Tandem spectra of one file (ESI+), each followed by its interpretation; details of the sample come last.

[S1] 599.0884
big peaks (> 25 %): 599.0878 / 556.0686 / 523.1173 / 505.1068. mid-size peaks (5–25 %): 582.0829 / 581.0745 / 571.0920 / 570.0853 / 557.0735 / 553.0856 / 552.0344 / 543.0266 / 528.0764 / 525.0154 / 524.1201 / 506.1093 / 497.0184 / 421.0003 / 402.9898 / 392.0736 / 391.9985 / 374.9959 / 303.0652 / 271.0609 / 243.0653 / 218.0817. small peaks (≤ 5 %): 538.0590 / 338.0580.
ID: Best formula C24H18FN10O4P as [M+K]+; not identified further. Retention time: 303 s.

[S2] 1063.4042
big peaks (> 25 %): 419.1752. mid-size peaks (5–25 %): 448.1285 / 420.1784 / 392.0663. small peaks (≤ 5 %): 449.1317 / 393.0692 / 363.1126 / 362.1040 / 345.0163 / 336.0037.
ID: Not annotated. Retention time: 332 s.

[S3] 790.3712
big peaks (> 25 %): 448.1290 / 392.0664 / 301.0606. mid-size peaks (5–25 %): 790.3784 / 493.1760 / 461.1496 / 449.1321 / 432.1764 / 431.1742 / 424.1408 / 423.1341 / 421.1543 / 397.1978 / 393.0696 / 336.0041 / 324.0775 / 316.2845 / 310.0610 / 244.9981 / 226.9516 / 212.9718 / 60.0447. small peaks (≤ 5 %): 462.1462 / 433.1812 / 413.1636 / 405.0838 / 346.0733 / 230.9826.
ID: Unknown. Retention time: 333 s.

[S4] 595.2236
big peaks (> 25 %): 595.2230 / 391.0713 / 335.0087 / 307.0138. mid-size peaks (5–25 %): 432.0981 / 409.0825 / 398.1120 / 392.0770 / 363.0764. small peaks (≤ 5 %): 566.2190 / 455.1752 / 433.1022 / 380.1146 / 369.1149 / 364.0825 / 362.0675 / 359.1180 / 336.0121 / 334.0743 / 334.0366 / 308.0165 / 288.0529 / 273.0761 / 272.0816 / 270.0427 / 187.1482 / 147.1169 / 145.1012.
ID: Level 4: C33H33F3N2O3S | [M+H]+. Retention time: 340 s.

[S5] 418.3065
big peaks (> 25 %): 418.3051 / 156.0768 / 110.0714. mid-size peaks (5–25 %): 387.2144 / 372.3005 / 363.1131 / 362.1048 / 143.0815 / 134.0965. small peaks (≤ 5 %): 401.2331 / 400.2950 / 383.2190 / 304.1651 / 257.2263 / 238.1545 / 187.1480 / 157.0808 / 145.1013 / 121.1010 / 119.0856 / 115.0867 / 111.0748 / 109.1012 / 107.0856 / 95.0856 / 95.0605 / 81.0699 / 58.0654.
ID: Likely formula C24H39N3O3 ([M+H]+, ion C24H40N3O3+). Class: Carboxylic acids and derivatives. (p = 0.94). Retention time: 362 s.

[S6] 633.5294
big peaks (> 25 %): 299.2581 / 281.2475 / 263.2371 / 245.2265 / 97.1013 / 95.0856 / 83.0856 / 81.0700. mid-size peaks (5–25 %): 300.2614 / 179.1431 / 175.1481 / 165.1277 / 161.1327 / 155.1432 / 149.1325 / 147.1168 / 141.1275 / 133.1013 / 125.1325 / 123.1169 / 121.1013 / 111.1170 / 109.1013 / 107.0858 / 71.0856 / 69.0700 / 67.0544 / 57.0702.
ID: The ion is C36H73O8+. Class: Fatty Acyls. (p = 0.99). Retention time: 370 s.

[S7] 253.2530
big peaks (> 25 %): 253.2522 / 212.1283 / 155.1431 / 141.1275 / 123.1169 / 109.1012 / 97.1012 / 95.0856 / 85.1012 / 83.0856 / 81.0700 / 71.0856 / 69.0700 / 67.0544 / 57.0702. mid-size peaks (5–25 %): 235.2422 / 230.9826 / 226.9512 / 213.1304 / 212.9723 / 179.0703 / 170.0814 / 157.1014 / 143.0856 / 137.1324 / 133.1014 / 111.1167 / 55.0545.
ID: The ion is C17H33O+. Class: Fatty Acyls. (p = 1.00). Retention time: 372 s.

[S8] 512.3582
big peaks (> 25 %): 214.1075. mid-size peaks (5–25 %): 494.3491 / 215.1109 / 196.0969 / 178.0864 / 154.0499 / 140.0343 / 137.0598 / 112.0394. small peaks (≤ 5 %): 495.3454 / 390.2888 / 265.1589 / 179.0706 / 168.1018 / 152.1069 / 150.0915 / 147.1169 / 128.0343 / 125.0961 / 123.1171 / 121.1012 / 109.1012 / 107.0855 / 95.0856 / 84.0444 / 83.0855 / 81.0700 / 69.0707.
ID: Likely formula C28H49NO7 ([M+H]+, ion C28H50NO7+). (p = 0.74). Retention time: 374 s.

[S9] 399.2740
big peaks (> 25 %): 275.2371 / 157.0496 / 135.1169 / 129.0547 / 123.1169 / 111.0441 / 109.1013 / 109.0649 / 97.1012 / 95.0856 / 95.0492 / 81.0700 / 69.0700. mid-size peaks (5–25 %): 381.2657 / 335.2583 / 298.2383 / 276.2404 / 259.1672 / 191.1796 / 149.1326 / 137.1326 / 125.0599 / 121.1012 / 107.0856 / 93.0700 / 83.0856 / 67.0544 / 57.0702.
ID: Likely formula C22H38O6 ([M+H]+, ion C22H39O6+). (p = 0.77). Retention time: 377 s.

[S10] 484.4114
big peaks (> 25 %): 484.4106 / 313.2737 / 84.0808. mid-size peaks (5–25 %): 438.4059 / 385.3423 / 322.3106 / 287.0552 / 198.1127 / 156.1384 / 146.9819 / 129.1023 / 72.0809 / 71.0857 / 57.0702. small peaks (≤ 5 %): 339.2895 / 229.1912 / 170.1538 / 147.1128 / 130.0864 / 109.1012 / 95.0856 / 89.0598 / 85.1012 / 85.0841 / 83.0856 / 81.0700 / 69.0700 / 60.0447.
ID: Likely formula C27H53N3O4 ([M+H]+, ion C27H54N3O4+). Class: Carboxylic acids and derivatives. (p = 0.91). Retention time: 390 s.

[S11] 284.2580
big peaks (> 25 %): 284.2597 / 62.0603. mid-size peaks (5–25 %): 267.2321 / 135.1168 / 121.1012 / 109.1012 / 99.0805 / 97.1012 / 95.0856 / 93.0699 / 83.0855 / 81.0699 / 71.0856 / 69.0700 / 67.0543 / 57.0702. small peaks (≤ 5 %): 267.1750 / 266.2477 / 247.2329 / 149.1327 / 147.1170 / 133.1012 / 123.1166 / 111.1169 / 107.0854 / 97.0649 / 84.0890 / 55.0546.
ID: Fragments are those of a N-acylethanolamine. Mass fits NAE 15:1, C17H33NO2, as [M+H]+. Retention time: 401 s.

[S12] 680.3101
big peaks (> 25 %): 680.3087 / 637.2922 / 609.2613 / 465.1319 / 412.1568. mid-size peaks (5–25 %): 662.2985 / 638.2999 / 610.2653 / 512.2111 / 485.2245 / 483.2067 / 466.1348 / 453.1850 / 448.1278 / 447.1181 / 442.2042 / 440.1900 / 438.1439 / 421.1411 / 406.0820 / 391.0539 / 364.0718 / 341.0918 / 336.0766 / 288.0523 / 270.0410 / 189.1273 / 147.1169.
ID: Unassigned. Retention time: 404 s.

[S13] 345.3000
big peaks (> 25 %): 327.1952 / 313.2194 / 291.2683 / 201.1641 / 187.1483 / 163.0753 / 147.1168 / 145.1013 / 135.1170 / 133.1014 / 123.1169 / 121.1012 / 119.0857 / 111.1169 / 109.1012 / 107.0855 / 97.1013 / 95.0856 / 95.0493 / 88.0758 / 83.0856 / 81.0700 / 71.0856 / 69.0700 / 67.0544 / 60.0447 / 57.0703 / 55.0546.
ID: Likely formula C20H40O4 ([M+H]+, ion C20H41O4+). Class: Fatty Acyls. (p = 0.91). Retention time: 405 s.

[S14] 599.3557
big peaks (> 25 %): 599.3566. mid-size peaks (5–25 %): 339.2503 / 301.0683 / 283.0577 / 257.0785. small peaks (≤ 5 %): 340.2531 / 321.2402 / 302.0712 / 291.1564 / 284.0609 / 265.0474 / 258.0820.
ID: Likely formula C33H52O8 ([M+Na]+, ion C33H52NaO8+). (p = 0.95). Retention time: 428 s.

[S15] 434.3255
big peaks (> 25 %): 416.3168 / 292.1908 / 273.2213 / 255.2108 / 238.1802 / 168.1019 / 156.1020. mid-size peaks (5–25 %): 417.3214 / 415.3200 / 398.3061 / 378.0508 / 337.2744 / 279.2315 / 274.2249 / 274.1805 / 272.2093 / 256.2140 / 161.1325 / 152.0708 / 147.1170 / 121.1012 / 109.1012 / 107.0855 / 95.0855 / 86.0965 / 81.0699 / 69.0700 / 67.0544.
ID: Best ion formula, uncertain: C26H44NO4+. (p = 0.73). Retention time: 440 s.

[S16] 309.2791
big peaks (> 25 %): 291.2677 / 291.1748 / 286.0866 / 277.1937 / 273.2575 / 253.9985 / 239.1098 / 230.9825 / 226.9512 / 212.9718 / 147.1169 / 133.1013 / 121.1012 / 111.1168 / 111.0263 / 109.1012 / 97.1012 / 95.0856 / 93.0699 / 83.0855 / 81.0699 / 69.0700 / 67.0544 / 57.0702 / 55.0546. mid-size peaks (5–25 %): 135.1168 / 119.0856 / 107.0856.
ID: The ion is C20H37O2+. Class: Fatty Acyls. (p = 1.00). Retention time: 440 s.

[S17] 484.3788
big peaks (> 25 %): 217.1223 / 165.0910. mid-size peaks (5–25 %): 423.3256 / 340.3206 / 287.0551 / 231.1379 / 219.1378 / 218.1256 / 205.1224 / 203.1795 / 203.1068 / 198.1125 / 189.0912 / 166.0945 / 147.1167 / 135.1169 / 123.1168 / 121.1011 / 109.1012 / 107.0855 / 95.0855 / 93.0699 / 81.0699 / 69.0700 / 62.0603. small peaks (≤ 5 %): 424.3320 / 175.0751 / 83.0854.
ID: Best ion formula, uncertain: C31H50NO3+. (p = 0.67). Retention time: 445 s.

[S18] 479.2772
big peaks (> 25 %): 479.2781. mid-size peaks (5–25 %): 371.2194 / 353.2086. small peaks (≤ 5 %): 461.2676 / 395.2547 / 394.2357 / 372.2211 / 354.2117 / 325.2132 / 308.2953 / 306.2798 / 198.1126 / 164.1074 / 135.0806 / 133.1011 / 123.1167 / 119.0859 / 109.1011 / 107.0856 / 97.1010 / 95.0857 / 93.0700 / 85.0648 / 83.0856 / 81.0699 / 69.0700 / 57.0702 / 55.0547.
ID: Likely formula C28H40O5 ([M+Na]+, ion C28H40NaO5+). (p = 0.93). Retention time: 450 s.

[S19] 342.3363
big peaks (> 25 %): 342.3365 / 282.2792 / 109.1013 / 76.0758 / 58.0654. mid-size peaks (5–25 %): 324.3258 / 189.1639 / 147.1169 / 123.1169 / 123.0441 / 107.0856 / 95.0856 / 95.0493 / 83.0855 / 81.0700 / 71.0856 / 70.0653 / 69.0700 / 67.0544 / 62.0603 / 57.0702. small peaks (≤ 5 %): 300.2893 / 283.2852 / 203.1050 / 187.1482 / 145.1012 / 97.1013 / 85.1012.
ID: C21H44NO2+ fits the precursor and fragments; [M+H]+ of C21H43NO2. Structure not assigned. Retention time: 507 s.

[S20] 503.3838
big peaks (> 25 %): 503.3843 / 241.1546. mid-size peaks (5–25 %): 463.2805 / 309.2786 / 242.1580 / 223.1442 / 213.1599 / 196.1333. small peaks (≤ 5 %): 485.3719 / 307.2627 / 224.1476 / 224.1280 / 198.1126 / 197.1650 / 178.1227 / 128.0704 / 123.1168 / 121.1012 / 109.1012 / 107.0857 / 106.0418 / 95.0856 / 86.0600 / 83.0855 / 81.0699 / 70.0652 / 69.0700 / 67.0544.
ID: The ion is best explained as C30H51N2O4+. Retention time: 514 s.

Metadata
Organism: Alternaria
Acquired on: Q Exactive
Study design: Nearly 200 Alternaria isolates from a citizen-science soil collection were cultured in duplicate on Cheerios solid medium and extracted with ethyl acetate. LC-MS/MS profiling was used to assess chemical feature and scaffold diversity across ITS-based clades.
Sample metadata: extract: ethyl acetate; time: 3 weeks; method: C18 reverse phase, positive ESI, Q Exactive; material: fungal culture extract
Data set: Chemical and Genetic Fungal Diversity
